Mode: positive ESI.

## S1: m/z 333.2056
79.0548 [6143] C6H7+, 81.0704 [7217] C6H9+, 91.0547 [7070] C7H7+, 93.0703 [7354] C7H9+, 105.0702 [10000] C8H9+, 107.0858 [8848] C8H11+, 109.0651 [5864] C7H9O+, 111.0807 [5059] C7H11O+, 117.0700 [5713] C9H9+, 119.0856 [5894] C9H11+, 121.0649 [9077] C8H9O+, 131.0856 [7080] C10H11+, 133.1012 [9844] C10H13+, 143.0855 [4939] C11H11+, 145.1011 [5430] C11H13+, 227.1427 [5059] C16H19O+, 301.1797 [5410] C19H25O3+ loss of CH4O, 333.2054 [6162] precursor
-> Composition C20H29O4+; not identified further. Estimated probability 1.00. RT 9.8 min.

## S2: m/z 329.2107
79.0548 [7007] C6H7+, 81.0704 [7026] C6H9+, 91.0547 [7881] C7H7+, 93.0703 [7588] C7H9+, 105.0702 [7891] C8H9+, 117.0701 [6016] C9H9+, 119.0857 [6431] C9H11+, 129.0699 [7266] C10H9+, 131.0855 [8989] C10H11+, 143.0854 [6479] C11H11+, 145.1011 [6182] C11H13+, 147.0803 [5518] C10H11O+, 149.0960 [6455] C10H13O+, 169.1010 [5781] C13H13+, 195.1167 [5601] C15H15+, 213.1272 [9746] C15H17O+, 297.1844 [10000] C20H25O2+ loss of CH4O, 329.2106 [9155] precursor
-> Composition C21H29O3+; not identified further. Estimated probability 1.00. RT 9.8 min.

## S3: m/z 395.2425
79.0548 [7603] C6H7+, 81.0705 [8467] C6H9+, 91.0547 [8877] C7H7+, 93.0704 [9434] C7H9+, 95.0496 [6367] C6H7O+, 95.0860 [6592] C7H11+, 105.0703 [10000] C8H9+, 107.0859 [6694] C8H11+, 109.0651 [6123] C7H9O+, 117.0701 [6655] C9H9+, 119.0857 [7324] C9H11+, 121.0650 [5962] C8H9O+, 127.0755 [6641] C7H11O2+, 131.0856 [8628] C10H11+, 133.1013 [8696] C10H13+, 157.1011 [7578] C12H13+, 171.1167 [5864] C13H15+, 175.1117 [6440] C12H15O+
-> Likely formula C22H34O6 ([M+H]+, ion C22H35O6+). Estimated probability 0.96. RT 9.8 min.

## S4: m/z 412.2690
79.0548 [6714] C6H7+, 81.0704 [7065] C6H9+, 91.0547 [8076] C7H7+, 93.0703 [8213] C7H9+, 105.0702 [10000] C8H9+, 107.0858 [5864] C8H11+, 109.0651 [6440] C7H9O+, 117.0701 [6821] C9H9+, 119.0857 [7285] C9H11+, 121.0649 [6655] C8H9O+, 127.0754 [8730] C7H11O2+, 131.0855 [8379] C10H11+, 133.1012 [8345] C10H13+, 145.1011 [5957] C11H13+, 147.1168 [6284] C11H15+, 155.0702 [6538] C8H11O3+, 157.1011 [7881] C12H13+, 175.1117 [8550] C12H15O+
-> Composition C22H38NO6+; not identified further. Estimated probability 1.00. RT 9.9 min.

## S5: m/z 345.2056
79.0548 [6948] C6H7+, 81.0704 [7334] C6H9+, 91.0547 [7583] C7H7+, 93.0703 [7603] C7H9+, 105.0702 [8350] C8H9+, 107.0858 [5586] C8H11+, 109.0651 [7339] C7H9O+, 117.0701 [6362] C9H9+, 119.0857 [7603] C9H11+, 121.0650 [5327] C8H9O+, 131.0856 [7642] C10H11+, 143.0855 [5972] C11H11+, 145.1011 [5742] C11H13+, 147.0804 [5630] C10H11O+, 161.0960 [5444] C11H13O+, 295.1682 [5918], 313.1797 [6382], 345.2056 [10000] precursor
-> Level 3: related to the [M+H]+ ion of Plomestane, C#CCC12CCC(=O)C=C1CCC1C3CCC(=O)C3(C)CCC12, with +H2O2 (+34.0055 Da). 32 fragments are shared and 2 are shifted. Formula C21H28O4, [M+H]+. The scaffold is a hypothesis. RT 9.9 min.

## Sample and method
Source given for the study: environmental samples
MS platform: Q Exactive
Preparation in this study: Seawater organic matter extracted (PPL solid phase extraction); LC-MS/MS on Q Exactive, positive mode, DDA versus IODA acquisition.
Material: seawater dissolved organic matter
Method: IODA acquisition, positive mode
Project: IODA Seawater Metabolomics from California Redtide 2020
